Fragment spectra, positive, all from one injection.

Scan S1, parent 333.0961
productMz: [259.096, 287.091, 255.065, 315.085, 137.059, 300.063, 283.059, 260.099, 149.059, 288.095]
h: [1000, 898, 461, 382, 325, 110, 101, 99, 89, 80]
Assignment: Likely formula C17H16O7 ([M+H]+, ion C17H17O7+). Estimated probability 0.99. It comes off at 9.1 min.
Assigned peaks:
  315.085 = C17H15O6+ loss of H2O
  300.063 = C16H12O6+•
  287.091 = C16H15O5+ loss of CH2O2
  283.059 = C16H11O5+ loss of CH6O2
  259.096 = C15H15O4+ loss of C2H2O3
  255.065 = C15H11O4+ loss of C2H6O3
  149.059 = C9H9O2+ loss of C8H8O5
  137.059 = C8H9O2+ loss of C9H8O5

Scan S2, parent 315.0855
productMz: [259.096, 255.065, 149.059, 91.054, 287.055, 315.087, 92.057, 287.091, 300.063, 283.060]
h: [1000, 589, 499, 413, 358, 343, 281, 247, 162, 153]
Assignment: Composition C17H15O6+; not identified further. Estimated probability 1.00. It comes off at 9.1 min.
Assigned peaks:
  315.087 = C17H15O6+ (precursor)
  300.063 = C16H12O6+•
  287.091 = C16H15O5+ loss of CO
  287.055 = C15H11O6+ loss of C2H4
  283.060 = C16H11O5+ loss of CH4O
  259.096 = C15H15O4+ loss of C2O2
  255.065 = C15H11O4+ loss of C2H4O2
  149.059 = C9H9O2+ loss of C8H6O4
  91.054 = C7H7+

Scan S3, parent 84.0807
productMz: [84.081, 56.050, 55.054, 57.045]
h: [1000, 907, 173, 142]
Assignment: Composition C5H10N+; not identified further. Estimated probability 1.00. It comes off at 9.1 min.
Ranked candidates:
  Prolinol, OCC1CCCN1 as [M+H-H2O]+ (0.07)
  piperidin-3-ol, OC1CCCNC1 as [M+H-H2O]+ (0.07)
  Tetrahydropyridine, C1=CNCCC1 as [M+H]+ (0.05)
  not listed (0.81)
Assigned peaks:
  84.081 = C5H10N+ (precursor)
  56.050 = C3H6N+ loss of C2H4
  55.054 = C4H7+ loss of CH3N

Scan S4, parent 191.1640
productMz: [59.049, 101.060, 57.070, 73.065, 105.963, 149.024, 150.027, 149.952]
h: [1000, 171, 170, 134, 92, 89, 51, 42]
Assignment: Likely formula C10H22O3 ([M+H]+, ion C10H23O3+). Class: Organooxygen compounds. Estimated probability 0.94. It comes off at 9.1 min.
Ranked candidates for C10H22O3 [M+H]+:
  1-(1-butoxypropan-2-yloxy)propan-2-ol, CCCCOCC(C)OCC(C)O (0.17)
  3-(3-butoxypropoxy)propan-1-ol, CCCCOCCCOCCCO (in silico) (0.03)
  not listed (0.80)
Assigned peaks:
  101.060 = C5H9O2+ loss of C5H14O
  73.065 = C4H9O+ loss of C6H14O2
  59.049 = C3H7O+ loss of C7H16O2
  57.070 = C4H9+ loss of C6H14O3

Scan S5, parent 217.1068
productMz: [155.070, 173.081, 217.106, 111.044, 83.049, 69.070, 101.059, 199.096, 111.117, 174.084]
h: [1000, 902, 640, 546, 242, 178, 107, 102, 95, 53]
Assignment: Composition C10H17O5+; not identified further. Estimated probability 0.93. It comes off at 9.1 min.
Assigned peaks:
  217.106 = C10H17O5+ (precursor)
  199.096 = C10H15O4+ loss of H2O
  173.081 = C8H13O4+ loss of C2H4O
  155.070 = C8H11O3+ loss of C2H6O2
  111.117 = C8H15+ loss of C2H2O5
  111.044 = C6H7O2+ loss of C4H10O3
  101.059 = C5H9O2+ loss of C5H8O3
  83.049 = C5H7O+ loss of C5H10O4
  69.070 = C5H9+ loss of C5H8O5

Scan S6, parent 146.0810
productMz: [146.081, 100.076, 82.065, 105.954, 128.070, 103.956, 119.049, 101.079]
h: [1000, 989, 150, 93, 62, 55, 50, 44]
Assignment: Likely formula C6H11NO3 ([M+H]+, ion C6H12NO3+). Class: Carboxylic acids and derivatives. Estimated probability 0.96. It comes off at 9.2 min.
Ranked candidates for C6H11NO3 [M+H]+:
  CN1CC(O)CC1C(=O)O (0.05)
  O=C(O)C1CCC(O)CN1 (0.05)
  O=C(O)C1CC(O)CCN1 (0.03)
  not listed (0.87)
Assigned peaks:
  146.081 = C6H12NO3+ (precursor)
  128.070 = C6H10NO2+ loss of H2O
  100.076 = C5H10NO+ loss of CH2O2
  82.065 = C5H8N+ loss of CH2O2 + H2O

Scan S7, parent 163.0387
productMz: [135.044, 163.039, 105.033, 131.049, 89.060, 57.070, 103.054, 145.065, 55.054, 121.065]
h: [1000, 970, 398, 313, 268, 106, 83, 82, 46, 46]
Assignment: Composition C9H7O3+; not identified further. Possibly formed in the source. Estimated probability 1.00. It comes off at 9.2 min.
Assigned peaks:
  163.039 = C9H7O3+ (precursor)
  135.044 = C8H7O2+ loss of CO
  105.033 = C7H5O+ loss of C2H2O2

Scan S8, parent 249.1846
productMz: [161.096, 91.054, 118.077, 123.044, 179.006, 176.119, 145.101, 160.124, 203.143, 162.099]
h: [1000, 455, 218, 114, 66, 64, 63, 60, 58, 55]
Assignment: Composition C16H25O2+; not identified further. Estimated probability 0.99. It comes off at 9.2 min.
Assigned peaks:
  203.143 = C14H19O+ loss of C2H6O
  161.096 = C11H13O+ loss of C5H12O
  145.101 = C11H13+ loss of C5H12O2
  123.044 = C7H7O2+ loss of C9H18
  118.077 = C9H10+•
  91.054 = C7H7+ loss of C9H18O2

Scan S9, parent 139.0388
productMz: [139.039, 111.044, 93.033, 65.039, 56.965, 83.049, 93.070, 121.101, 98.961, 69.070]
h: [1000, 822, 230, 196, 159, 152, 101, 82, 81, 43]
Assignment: Composition C7H7O3+; not identified further. Possibly formed in the source. Estimated probability 1.00. It comes off at 9.2 min.
Assigned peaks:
  139.039 = C7H7O3+ (precursor)
  111.044 = C6H7O2+ loss of CO
  93.033 = C6H5O+ loss of CH2O2
  83.049 = C5H7O+ loss of C2O2
  65.039 = C5H5+ loss of C2H2O3

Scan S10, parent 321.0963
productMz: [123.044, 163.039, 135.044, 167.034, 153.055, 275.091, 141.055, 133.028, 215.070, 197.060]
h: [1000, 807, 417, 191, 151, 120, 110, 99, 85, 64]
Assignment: Composition C16H17O7+; not identified further. Estimated probability 1.00. It comes off at 9.3 min.
Assigned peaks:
  275.091 = C15H15O5+ loss of CH2O2
  215.070 = C13H11O3+ loss of C3H6O4
  197.060 = C13H9O2+ loss of C3H8O5
  167.034 = C8H7O4+ loss of C8H10O3
  163.039 = C9H7O3+ loss of C7H10O4
  153.055 = C8H9O3+ loss of C8H8O4
  141.055 = C7H9O3+ loss of C9H8O4
  135.044 = C8H7O2+ loss of C8H10O5
  133.028 = C8H5O2+ loss of C8H12O5
  123.044 = C7H7O2+ loss of C9H10O5

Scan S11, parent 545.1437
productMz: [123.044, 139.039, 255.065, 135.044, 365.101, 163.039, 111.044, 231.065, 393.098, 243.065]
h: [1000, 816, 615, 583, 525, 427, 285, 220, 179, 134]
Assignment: Composition C30H25O10+; not identified further. Class: Flavonoids. Estimated probability 1.00. It comes off at 9.3 min.
Assigned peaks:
  393.098 = C22H17O7+ loss of C8H8O3
  365.101 = C21H17O6+ loss of C9H8O4
  255.065 = C15H11O4+
  243.065 = C14H11O4+
  231.065 = C13H11O4+
  163.039 = C9H7O3+
  139.039 = C7H7O3+
  135.044 = C8H7O2+
  123.044 = C7H7O2+
  111.044 = C6H7O2+

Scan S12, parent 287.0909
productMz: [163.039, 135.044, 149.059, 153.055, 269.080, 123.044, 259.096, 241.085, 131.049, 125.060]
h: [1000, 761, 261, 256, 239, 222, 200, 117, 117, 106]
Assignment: Likely formula C16H14O5 ([M+H]+, ion C16H15O5+). Class: Isoflavonoids. Estimated probability 0.96. It comes off at 9.3 min.
Assigned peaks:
  269.080 = C16H13O4+ loss of H2O
  259.096 = C15H15O4+ loss of CO
  241.085 = C15H13O3+ loss of CH2O2
  163.039 = C9H7O3+ loss of C7H8O2
  153.055 = C8H9O3+ loss of C8H6O2
  149.059 = C9H9O2+ loss of C7H6O3
  135.044 = C8H7O2+ loss of C8H8O3
  131.049 = C9H7O+ loss of C7H8O4
  125.060 = C7H9O2+ loss of C9H6O3
  123.044 = C7H7O2+ loss of C9H8O3

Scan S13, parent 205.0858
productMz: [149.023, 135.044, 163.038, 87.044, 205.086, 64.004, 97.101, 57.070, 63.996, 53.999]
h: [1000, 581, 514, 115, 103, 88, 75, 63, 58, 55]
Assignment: Composition C12H13O3+; not identified further. Class: Benzene and substituted derivatives. Estimated probability 1.00. It comes off at 9.3 min.
Assigned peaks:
  205.086 = C12H13O3+ (precursor)
  163.038 = C9H7O3+ loss of C3H6
  149.023 = C8H5O3+ loss of C4H8
  135.044 = C8H7O2+ loss of C4H6O
  87.044 = C4H7O2+ loss of C8H6O
  57.070 = C4H9+ loss of C8H4O3

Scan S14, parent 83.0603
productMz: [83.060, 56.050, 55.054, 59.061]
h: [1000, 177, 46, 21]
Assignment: Likely formula C4H6N2 ([M+H]+, ion C4H7N2+). Estimated probability 0.98. It comes off at 9.3 min.
Ranked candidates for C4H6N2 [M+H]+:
  Fomepizole, Cc1cn[nH]c1 (0.38)
  1-Methylimidazole, Cn1ccnc1 (0.08)
  2-Methylimidazole, Cc1ncc[nH]1 (0.06)
  not listed (0.48)
Assigned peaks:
  83.060 = C4H7N2+ (precursor)
  56.050 = C3H6N+ loss of HCN

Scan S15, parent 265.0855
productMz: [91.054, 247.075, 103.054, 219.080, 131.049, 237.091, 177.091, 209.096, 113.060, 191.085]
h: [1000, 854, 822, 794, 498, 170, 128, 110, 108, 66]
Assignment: Composition C17H13O3+; not identified further. Estimated probability 1.00. It comes off at 9.3 min.
Assigned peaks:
  247.075 = C17H11O2+ loss of H2O
  237.091 = C16H13O2+ loss of CO
  219.080 = C16H11O+ loss of CH2O2
  209.096 = C15H13O+ loss of C2O2
  191.085 = C15H11+ loss of C2H2O3
  131.049 = C9H7O+ loss of C8H6O2
  103.054 = C8H7+ loss of C9H6O3
  91.054 = C7H7+ loss of C10H6O3

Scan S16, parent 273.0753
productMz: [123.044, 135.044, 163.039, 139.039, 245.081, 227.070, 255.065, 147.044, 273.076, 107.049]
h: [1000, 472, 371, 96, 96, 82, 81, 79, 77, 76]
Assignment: Composition C15H13O5+; not identified further. Possibly formed in the source. Estimated probability 1.00. It comes off at 9.3 min.
Assigned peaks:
  273.076 = C15H13O5+ (precursor)
  255.065 = C15H11O4+ loss of H2O
  245.081 = C14H13O4+ loss of CO
  227.070 = C14H11O3+ loss of CH2O2
  163.039 = C9H7O3+ loss of C6H6O2
  147.044 = C9H7O2+ loss of C6H6O3
  139.039 = C7H7O3+ loss of C8H6O2
  135.044 = C8H7O2+ loss of C7H6O3
  123.044 = C7H7O2+ loss of C8H6O3
  107.049 = C7H7O+ loss of C8H6O4

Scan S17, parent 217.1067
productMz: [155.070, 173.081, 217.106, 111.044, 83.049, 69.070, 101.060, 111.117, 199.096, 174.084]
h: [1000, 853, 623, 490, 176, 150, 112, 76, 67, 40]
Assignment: Composition C10H17O5+; not identified further. Estimated probability 0.93. It comes off at 9.3 min.
Assigned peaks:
  217.106 = C10H17O5+ (precursor)
  199.096 = C10H15O4+ loss of H2O
  173.081 = C8H13O4+ loss of C2H4O
  155.070 = C8H11O3+ loss of C2H6O2
  111.117 = C8H15+ loss of C2H2O5
  111.044 = C6H7O2+ loss of C4H10O3
  101.060 = C5H9O2+ loss of C5H8O3
  83.049 = C5H7O+ loss of C5H10O4
  69.070 = C5H9+ loss of C5H8O5

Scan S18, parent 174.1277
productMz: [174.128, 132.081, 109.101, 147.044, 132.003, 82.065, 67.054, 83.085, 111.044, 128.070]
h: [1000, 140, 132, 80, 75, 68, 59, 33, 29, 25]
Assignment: Composition C12H16N+; not identified further. Estimated probability 0.99. It comes off at 9.3 min.
Assigned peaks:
  174.128 = C12H16N+ (precursor)
  132.081 = C9H10N+ loss of C3H6
  109.101 = C8H13+ loss of C4H3N
  83.085 = C6H11+ loss of C6H5N
  82.065 = C5H8N+ loss of C7H8
  67.054 = C5H7+ loss of C7H9N

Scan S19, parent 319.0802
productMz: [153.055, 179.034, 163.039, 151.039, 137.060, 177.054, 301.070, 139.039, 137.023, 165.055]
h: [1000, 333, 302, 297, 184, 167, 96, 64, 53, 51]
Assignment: Likely formula C16H14O7 ([M+H]+, ion C16H15O7+). Estimated probability 0.96. It comes off at 9.4 min.
Ranked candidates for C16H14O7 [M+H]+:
  COc1ccc(C2COc3cc(O)cc(O)c3C2=O)c(O)c1O (0.10)
  COc1cc(O)cc2c1C=C(O)C(c1cc(O)c(O)c(O)c1)O2 (0.04)
  not listed (0.86)
Assigned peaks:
  301.070 = C16H13O6+ loss of H2O
  179.034 = C9H7O4+ loss of C7H8O3
  177.054 = C10H9O3+ loss of C6H6O4
  165.055 = C9H9O3+ loss of C7H6O4
  163.039 = C9H7O3+ loss of C7H8O4
  153.055 = C8H9O3+ loss of C8H6O4
  151.039 = C8H7O3+ loss of C8H8O4
  139.039 = C7H7O3+ loss of C9H8O4
  137.060 = C8H9O2+ loss of C8H6O5
  137.023 = C7H5O3+ loss of C9H10O4

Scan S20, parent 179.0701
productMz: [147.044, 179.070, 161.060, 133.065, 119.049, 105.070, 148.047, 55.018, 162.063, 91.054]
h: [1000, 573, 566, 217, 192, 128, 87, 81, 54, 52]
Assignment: Neutral formula C10H10O3 ([M+H]+); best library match Coniferyl aldehyde, SMILES COc1cc(C=CC=O)ccc1O. Compound class: Phenols. It comes off at 9.4 min.
Assigned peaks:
  179.070 = C10H11O3+ (precursor)
  161.060 = C10H9O2+ loss of H2O
  147.044 = C9H7O2+ coumaroyl acylium
  133.065 = C9H9O+ loss of CH2O2
  119.049 = C8H7O+ loss of C2H4O2
  105.070 = C8H9+ loss of C2H2O3
  91.054 = C7H7+ benzyl/tropylium
  55.018 = C3H3O+ loss of C7H8O2

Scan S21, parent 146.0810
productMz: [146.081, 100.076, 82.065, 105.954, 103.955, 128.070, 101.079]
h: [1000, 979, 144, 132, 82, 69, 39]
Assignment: Likely formula C6H11NO3 ([M+H]+, ion C6H12NO3+). Class: Carboxylic acids and derivatives. Estimated probability 0.97. It comes off at 9.4 min.
Ranked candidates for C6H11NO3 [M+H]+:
  CN1CC(O)CC1C(=O)O (0.05)
  O=C(O)C1CCC(O)CN1 (0.05)
  O=C(O)C1CC(O)CCN1 (0.03)
  not listed (0.87)
Assigned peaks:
  146.081 = C6H12NO3+ (precursor)
  128.070 = C6H10NO2+ loss of H2O
  100.076 = C5H10NO+ loss of CH2O2
  82.065 = C5H8N+ loss of CH2O2 + H2O

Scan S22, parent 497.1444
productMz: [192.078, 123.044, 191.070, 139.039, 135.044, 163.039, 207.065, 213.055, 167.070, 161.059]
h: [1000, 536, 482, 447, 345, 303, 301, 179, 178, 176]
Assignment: Composition C26H25O10+; not identified further. Estimated probability 0.98. It comes off at 9.4 min.
Assigned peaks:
  213.055 = C13H9O3+
  207.065 = C11H11O4+
  192.078 = C11H12O3+•
  191.070 = C11H11O3+
  167.070 = C9H11O3+
  163.039 = C9H7O3+
  161.059 = C10H9O2+
  139.039 = C7H7O3+
  135.044 = C8H7O2+
  123.044 = C7H7O2+

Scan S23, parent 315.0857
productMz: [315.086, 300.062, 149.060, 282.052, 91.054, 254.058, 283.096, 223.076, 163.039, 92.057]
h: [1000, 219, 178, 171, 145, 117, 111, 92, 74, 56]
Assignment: Likely formula C17H14O6 ([M+H]+, ion C17H15O6+). Estimated probability 0.96. It comes off at 9.4 min.
Assigned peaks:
  315.086 = C17H15O6+ (precursor)
  300.062 = C16H12O6+•
  282.052 = C16H10O5+•
  163.039 = C9H7O3+ loss of C8H8O3
  149.060 = C9H9O2+ loss of C8H6O4
  91.054 = C7H7+

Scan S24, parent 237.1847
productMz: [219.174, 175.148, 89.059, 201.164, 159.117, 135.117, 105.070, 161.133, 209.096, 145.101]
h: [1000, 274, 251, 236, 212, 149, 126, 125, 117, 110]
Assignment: Composition C15H25O2+; not identified further. Estimated probability 1.00. It comes off at 9.4 min.
Assigned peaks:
  219.174 = C15H23O+ loss of H2O
  201.164 = C15H21+ loss of 2 H2O
  175.148 = C13H19+ loss of C2H6O2
  161.133 = C12H17+ loss of C3H8O2
  159.117 = C12H15+ loss of C3H10O2
  135.117 = C10H15+ loss of C5H10O2
  105.070 = C8H9+ loss of C7H16O2

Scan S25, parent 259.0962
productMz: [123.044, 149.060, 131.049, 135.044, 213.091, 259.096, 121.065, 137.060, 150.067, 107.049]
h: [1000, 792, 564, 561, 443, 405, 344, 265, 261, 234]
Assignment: Level 3: related to the [M+H]+ ion of butein, O=C(C=Cc1ccc(O)c(O)c1)c1ccc(O)cc1O, with +H2 -O (-13.9793 Da). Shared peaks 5, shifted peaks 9. Formula C15H14O4, [M+H]+. The link is tentative. It comes off at 9.4 min.
Assigned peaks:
  259.096 = C15H15O4+ (precursor)
  213.091 = C14H13O2+ loss of CH2O2
  149.060 = C9H9O2+ loss of C6H6O2
  135.044 = C8H7O2+ loss of C7H8O2
  131.049 = C9H7O+ loss of C6H8O3
  123.044 = C7H7O2+ loss of C8H8O2
  121.065 = C8H9O+ loss of C7H6O3
  107.049 = C7H7O+ loss of C8H8O3

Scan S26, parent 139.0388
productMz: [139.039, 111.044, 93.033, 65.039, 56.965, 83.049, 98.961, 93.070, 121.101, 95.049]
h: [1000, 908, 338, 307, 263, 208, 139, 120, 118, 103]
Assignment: Composition C7H7O3+; not identified further. Possibly formed in the source. Estimated probability 1.00. It comes off at 9.4 min.
Assigned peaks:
  139.039 = C7H7O3+ (precursor)
  111.044 = C6H7O2+ loss of CO
  95.049 = C6H7O+ loss of CO2
  93.033 = C6H5O+ loss of CH2O2
  83.049 = C5H7O+ loss of C2O2
  65.039 = C5H5+ loss of C2H2O3

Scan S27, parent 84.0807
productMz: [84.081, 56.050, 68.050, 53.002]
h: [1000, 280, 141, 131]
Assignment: Composition C5H10N+; not identified further. Estimated probability 1.00. It comes off at 9.4 min.
Ranked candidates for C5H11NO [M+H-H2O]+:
  N-Butylformamide, CCCCNC=O (0.28)
  Isovaleramide, CC(C)CC(N)=O (0.10)
  N-Isobutylformamide, CC(C)CNC=O (0.06)
  N-propylacetamide, CCCNC(C)=O (0.05)
  Pentanamide, CCCCC(N)=O (0.05)
  not listed (0.46)
Assigned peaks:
  84.081 = C5H10N+ (precursor)
  68.050 = C4H6N+ loss of CH4
  56.050 = C3H6N+ loss of C2H4

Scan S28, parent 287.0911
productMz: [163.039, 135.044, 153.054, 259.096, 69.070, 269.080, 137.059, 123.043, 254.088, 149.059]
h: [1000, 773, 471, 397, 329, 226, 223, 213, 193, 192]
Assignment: Likely formula C16H14O5 ([M+H]+, ion C16H15O5+). Class: Isoflavonoids. Estimated probability 0.96. It comes off at 9.4 min.
Assigned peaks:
  269.080 = C16H13O4+ loss of H2O
  259.096 = C15H15O4+ loss of CO
  163.039 = C9H7O3+ loss of C7H8O2
  153.054 = C8H9O3+ loss of C8H6O2
  149.059 = C9H9O2+ loss of C7H6O3
  137.059 = C8H9O2+ loss of C8H6O3
  135.044 = C8H7O2+ loss of C8H8O3
  123.043 = C7H7O2+ loss of C9H8O3
  69.070 = C5H9+

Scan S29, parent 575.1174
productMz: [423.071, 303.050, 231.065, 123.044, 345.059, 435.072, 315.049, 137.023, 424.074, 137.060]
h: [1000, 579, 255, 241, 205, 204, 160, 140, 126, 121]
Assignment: Likely formula C30H22O12 ([M+H]+, ion C30H23O12+). Estimated probability 0.96. It comes off at 9.4 min.
Ranked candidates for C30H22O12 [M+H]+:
  Fisetinidol-(4alpha->2')-robinetin, O=c1c(O)c(-c2cc(O)c(O)c(O)c2C2c3ccc(O)cc3OC(c3ccc(O)c(O)c3)C2O)oc2cc(O)ccc12 (0.35)
  O=c1c(O)c(-c2ccc(O)c(O)c2)oc2c(O)c(O)cc(C3c4ccc(O)cc4OC(c4ccc(O)c(O)c4)C3O)c12 (in silico) (0.07)
  not listed (0.58)
Assigned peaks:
  435.072 = C23H15O9+ loss of C7H8O3
  423.071 = C22H15O9+ loss of C8H8O3
  345.059 = C17H13O8+
  315.049 = C16H11O7+
  303.050 = C15H11O7+
  231.065 = C13H11O4+
  137.060 = C8H9O2+
  137.023 = C7H5O3+
  123.044 = C7H7O2+

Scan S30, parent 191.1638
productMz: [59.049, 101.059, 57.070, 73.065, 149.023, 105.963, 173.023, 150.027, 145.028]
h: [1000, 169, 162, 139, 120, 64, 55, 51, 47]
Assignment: Likely formula C10H22O3 ([M+H]+, ion C10H23O3+). Class: Organooxygen compounds. Estimated probability 0.94. It comes off at 9.4 min.
Ranked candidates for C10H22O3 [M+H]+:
  1-(1-butoxypropan-2-yloxy)propan-2-ol, CCCCOCC(C)OCC(C)O (0.17)
  3-(3-butoxypropoxy)propan-1-ol, CCCCOCCCOCCCO (in silico) (0.03)
  not listed (0.80)
Assigned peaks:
  101.059 = C5H9O2+ loss of C5H14O
  73.065 = C4H9O+ loss of C6H14O2
  59.049 = C3H7O+ loss of C7H16O2
  57.070 = C4H9+ loss of C6H14O3

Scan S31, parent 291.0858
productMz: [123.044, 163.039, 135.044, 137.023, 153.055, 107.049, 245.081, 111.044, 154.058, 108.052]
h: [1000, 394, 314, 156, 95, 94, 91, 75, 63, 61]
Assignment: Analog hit: Dihydrodaidzein | O=C1c2ccc(O)cc2OCC1c1ccc(O)cc1 | [M+H]+ | delta +34.0055 | +H2O2. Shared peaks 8, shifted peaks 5. That gives C15H14O6 ([M+H]+). The link is tentative. It comes off at 9.4 min.
Assigned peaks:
  245.081 = C14H13O4+ loss of CH2O2
  163.039 = C9H7O3+ loss of C6H8O3
  153.055 = C8H9O3+ loss of C7H6O3
  137.023 = C7H5O3+ loss of C8H10O3
  135.044 = C8H7O2+ loss of C7H8O4
  123.044 = C7H7O2+ loss of C8H8O4
  111.044 = C6H7O2+ loss of C9H8O4
  107.049 = C7H7O+ loss of C8H8O5

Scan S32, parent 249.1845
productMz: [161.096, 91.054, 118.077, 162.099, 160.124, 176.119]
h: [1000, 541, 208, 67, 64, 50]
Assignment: Composition C16H25O2+; not identified further. Possibly formed in the source. Estimated probability 0.98. It comes off at 9.5 min.
Assigned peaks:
  161.096 = C11H13O+ loss of C5H12O
  118.077 = C9H10+•
  91.054 = C7H7+ loss of C9H18O2

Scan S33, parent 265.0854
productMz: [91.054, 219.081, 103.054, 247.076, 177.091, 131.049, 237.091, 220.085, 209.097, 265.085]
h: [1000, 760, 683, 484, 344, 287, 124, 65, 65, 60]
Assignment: Composition C17H13O3+; not identified further. Estimated probability 1.00. It comes off at 9.5 min.
Assigned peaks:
  265.085 = C17H13O3+ (precursor)
  247.076 = C17H11O2+ loss of H2O
  237.091 = C16H13O2+ loss of CO
  219.081 = C16H11O+ loss of CH2O2
  209.097 = C15H13O+ loss of C2O2
  131.049 = C9H7O+ loss of C8H6O2
  103.054 = C8H7+ loss of C9H6O3
  91.054 = C7H7+ loss of C10H6O3

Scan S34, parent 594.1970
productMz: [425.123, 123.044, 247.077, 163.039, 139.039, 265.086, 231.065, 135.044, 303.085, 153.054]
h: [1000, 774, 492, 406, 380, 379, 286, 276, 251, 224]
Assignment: Likely formula C31H28O11 ([M+NH4]+, ion C31H32NO11+). Estimated probability 0.94. It comes off at 9.5 min.
Assigned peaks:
  425.123 = C23H21O8+ loss of C8H11NO3
  303.085 = C16H15O6+
  265.086 = C17H13O3+
  231.065 = C13H11O4+
  163.039 = C9H7O3+
  153.054 = C8H9O3+
  139.039 = C7H7O3+
  135.044 = C8H7O2+
  123.044 = C7H7O2+

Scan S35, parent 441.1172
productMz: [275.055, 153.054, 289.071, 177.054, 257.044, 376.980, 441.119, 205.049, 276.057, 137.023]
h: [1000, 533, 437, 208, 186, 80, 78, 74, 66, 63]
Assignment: Likely formula C23H20O9 ([M+H]+, ion C23H21O9+). Estimated probability 0.91. It comes off at 9.5 min.
Assigned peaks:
  441.119 = C23H21O9+ (precursor)
  289.071 = C15H13O6+ loss of C8H8O3
  275.055 = C14H11O6+ loss of C9H10O3
  257.044 = C14H9O5+ loss of C9H12O4
  205.049 = C11H9O4+
  177.054 = C10H9O3+
  153.054 = C8H9O3+
  137.023 = C7H5O3+

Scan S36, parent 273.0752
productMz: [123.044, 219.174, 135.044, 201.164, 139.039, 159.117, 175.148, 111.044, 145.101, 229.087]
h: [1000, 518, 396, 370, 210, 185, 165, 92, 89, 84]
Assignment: Composition C15H13O5+; not identified further. Estimated probability 0.99. It comes off at 9.5 min.
Assigned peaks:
  229.087 = C14H13O3+ loss of CO2
  139.039 = C7H7O3+ loss of C8H6O2
  135.044 = C8H7O2+ loss of C7H6O3
  123.044 = C7H7O2+ loss of C8H6O3
  111.044 = C6H7O2+ loss of C9H6O3

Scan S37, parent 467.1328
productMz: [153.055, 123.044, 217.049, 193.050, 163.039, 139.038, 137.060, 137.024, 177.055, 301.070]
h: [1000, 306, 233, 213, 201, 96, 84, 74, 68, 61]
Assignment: Composition C25H23O9+; not identified further. Estimated probability 0.98. It comes off at 9.5 min.
Assigned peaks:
  301.070 = C16H13O6+ loss of C9H10O3
  217.049 = C12H9O4+
  193.050 = C10H9O4+
  177.055 = C10H9O3+
  163.039 = C9H7O3+
  153.055 = C8H9O3+
  139.038 = C7H7O3+
  137.060 = C8H9O2+
  137.024 = C7H5O3+
  123.044 = C7H7O2+

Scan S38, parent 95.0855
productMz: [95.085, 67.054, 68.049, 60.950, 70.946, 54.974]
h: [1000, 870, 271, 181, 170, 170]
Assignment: Composition C7H11+; not identified further. Possibly formed in the source. Estimated probability 0.94. It comes off at 9.5 min.
Assigned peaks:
  95.085 = C7H11+ (precursor)
  67.054 = C5H7+ loss of C2H4

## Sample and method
Listed for the study as a whole: Bacteria, Fungi
Acquired on: Q Exactive Plus
Preparation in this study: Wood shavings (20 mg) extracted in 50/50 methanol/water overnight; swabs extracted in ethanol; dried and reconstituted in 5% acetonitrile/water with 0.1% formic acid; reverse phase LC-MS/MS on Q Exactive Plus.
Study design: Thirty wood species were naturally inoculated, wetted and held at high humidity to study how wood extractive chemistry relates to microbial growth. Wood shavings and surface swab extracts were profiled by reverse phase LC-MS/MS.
Material: wood shavings extract
Method: reverse phase LC-MS/MS, Q Exactive Plus
Extract: 50% methanol soak
Project: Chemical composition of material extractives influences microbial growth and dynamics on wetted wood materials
